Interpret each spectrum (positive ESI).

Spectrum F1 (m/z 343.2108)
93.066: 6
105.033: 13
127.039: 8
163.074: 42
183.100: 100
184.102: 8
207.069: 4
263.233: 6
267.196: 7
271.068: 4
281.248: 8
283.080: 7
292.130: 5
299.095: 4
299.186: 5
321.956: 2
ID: Ion formula C16H32NaO6+; adduct and structure open. Estimated probability 0.97. Retention 1.1 min.
Fragment ions: 267.196 = C16H27O3+ (H5NaO3 lost) | 127.039 = C6H7O3+ | 105.033 = C7H5O+

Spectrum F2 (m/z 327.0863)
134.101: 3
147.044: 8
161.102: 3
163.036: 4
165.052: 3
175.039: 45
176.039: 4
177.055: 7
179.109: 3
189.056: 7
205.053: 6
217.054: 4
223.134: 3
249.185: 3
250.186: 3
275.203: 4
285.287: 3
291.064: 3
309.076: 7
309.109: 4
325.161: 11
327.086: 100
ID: Ion formula C18H15O6+; adduct and structure open. Estimated probability 0.92. Retention 2.6 min.
Fragment ions: 327.086 = C18H15O6+ precursor | 309.076 = C18H13O5+ (H2O lost) | 291.064 = C18H11O4+ (2 H2O lost) | 189.056 = C11H9O3+ (C7H6O3 lost) | 177.055 = C10H9O3+ (C8H6O3 lost) | 175.039 = C10H7O3+ (C8H8O3 lost) | 147.044 = C9H7O2+ (C9H8O4 lost)

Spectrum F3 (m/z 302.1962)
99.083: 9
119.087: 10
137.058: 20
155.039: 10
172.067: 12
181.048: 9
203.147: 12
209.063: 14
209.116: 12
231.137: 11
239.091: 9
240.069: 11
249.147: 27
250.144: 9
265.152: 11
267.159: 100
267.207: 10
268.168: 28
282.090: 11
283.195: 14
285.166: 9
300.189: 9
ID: Ion formula C15H28NO5+; adduct and structure open. Estimated probability 0.95. Retention 3.2 min.
Fragment ions: 267.159 = C15H23O4+ (H2O + NH3 lost) | 250.144 = C14H20NO3+ (CH8O2 lost) | 249.147 = C15H21O3+ (2 H2O + NH3 lost) | 231.137 = C15H19O2+ (H9NO3 lost) | 209.116 = C12H17O3+ (C3H11NO2 lost) | 137.058 = C8H9O2+ (C7H19NO3 lost)

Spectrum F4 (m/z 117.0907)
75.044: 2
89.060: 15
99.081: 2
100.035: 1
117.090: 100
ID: Ion C6H13O2+, likely [M+H]+ of C6H12O2; structure open. Estimated probability 0.93. Retention 3.4 min.
Fragment ions: 117.090 = C6H13O2+ precursor | 99.081 = C6H11O+ (H2O lost) | 89.060 = C4H9O2+ (C2H4 lost) | 75.044 = C3H7O2+ (C3H6 lost)
Structure candidates for C6H12O2 [M+H]+, most likely first: Butyl acetate, CCCCOC(C)=O 0.30 | ethyl butanoate, CCCC(=O)OCC 0.14 | 1-ethoxy-1-methoxycyclopropane, CCOC1(OC)CC1 0.08 | something else 0.48

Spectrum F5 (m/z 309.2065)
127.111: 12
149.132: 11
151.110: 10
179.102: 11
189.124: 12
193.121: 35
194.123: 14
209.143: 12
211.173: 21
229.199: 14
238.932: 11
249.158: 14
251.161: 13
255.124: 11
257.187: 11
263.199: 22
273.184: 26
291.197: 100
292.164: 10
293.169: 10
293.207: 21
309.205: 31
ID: Ion formula C18H29O4+; adduct and structure open. Estimated probability 0.91. Retention 5.4 min.
Fragment ions: 309.205 = C18H29O4+ precursor | 291.197 = C18H27O3+ (H2O lost) | 273.184 = C18H25O2+ (2 H2O lost) | 263.199 = C17H27O2+ (CH2O2 lost) | 193.121 = C12H17O2+ (C6H12O2 lost) | 149.132 = C11H17+ (C7H12O4 lost) | 127.111 = C8H15O+ (C10H14O3 lost)

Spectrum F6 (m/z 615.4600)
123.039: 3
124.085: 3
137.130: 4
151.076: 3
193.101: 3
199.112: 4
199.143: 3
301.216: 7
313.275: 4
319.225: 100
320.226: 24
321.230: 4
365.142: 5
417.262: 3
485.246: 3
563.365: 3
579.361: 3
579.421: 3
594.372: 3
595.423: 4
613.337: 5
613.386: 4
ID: Ion formula C36H64NaO6+; adduct and structure open. Estimated probability 0.96. Retention 6.0 min.
Fragment ions: 313.275 = C19H37O3+ | 301.216 = C20H29O2+

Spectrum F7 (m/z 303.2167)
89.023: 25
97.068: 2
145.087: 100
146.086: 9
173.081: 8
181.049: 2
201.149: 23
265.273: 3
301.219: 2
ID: Ion C16H31O5+, likely [M+H]+ of C16H30O5; structure open. Class: Fatty Acyls. Estimated probability 0.97. Retention 6.7 min.
Fragment ions: 201.149 = C11H21O3+ (C5H10O2 lost) | 173.081 = C8H13O4+ (C8H18O lost) | 145.087 = C7H13O3+ (C9H18O2 lost) | 89.023 = C3H5O3+
Structure candidates for C16H30O5 [M+H]+, most likely first: dibutyl 2-butoxybutanedioate, CCCCOC(=O)CC(OCCCC)C(=O)OCCCC 0.50 | bis(2-methylpropyl) 2-(2-methylpropoxy)butanedioate, CC(C)COC(=O)CC(OCC(C)C)C(=O)OCC(C)C 0.15 | something else 0.35

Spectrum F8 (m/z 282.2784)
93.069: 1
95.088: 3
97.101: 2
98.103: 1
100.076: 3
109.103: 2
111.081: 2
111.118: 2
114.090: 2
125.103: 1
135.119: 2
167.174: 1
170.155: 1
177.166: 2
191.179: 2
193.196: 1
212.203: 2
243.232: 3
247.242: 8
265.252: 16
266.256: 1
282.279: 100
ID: Ion formula C18H36NO+; adduct and structure open. Estimated probability 1.00. Retention 7.3 min.
Fragment ions: 282.279 = C18H36NO+ precursor | 265.252 = C18H33O+ (NH3 lost) | 247.242 = C18H31+ (H2O + NH3 lost) | 193.196 = C14H25+ (C4H11NO lost) | 170.155 = C10H20NO+ (C8H16 lost) | 114.090 = C6H12NO+ (C12H24 lost) | 111.118 = C8H15+ (C10H21NO lost) | 111.081 = C7H11O+ (C11H25N lost) | 100.076 = C5H10NO+ (C13H26 lost) | 97.101 = C7H13+ (C11H23NO lost) | 93.069 = C7H9+ (C11H27NO lost)

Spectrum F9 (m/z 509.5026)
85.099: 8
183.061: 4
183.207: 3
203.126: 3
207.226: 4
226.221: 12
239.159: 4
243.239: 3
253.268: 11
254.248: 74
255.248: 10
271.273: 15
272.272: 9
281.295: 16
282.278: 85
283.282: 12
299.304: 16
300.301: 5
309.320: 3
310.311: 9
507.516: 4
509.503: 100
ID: Ion C32H65N2O2+, likely [M+H]+ of C32H64N2O2; structure open. Class: Fatty Acyls. Estimated probability 0.93. Retention 9.8 min.
Fragment ions: 509.503 = C32H65N2O2+ precursor | 310.311 = C20H40NO+ (C12H25NO lost) | 299.304 = C18H39N2O+ | 282.278 = C18H36NO+ | 281.295 = C18H37N2+ | 271.273 = C16H35N2O+ | 254.248 = C16H32NO+
Structure candidates for C32H64N2O2 [M+H]+, most likely first: N-[2-(tetradecanoylamino)ethyl]hexadecanamide, CCCCCCCCCCCCCCCC(=O)NCCNC(=O)CCCCCCCCCCCCC 0.50 | something else 0.50

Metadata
Instrument: maXis
Run details: run type: blank
Dataset: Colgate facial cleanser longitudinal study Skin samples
Tags: Facial cleanser, skin, temporal
Repository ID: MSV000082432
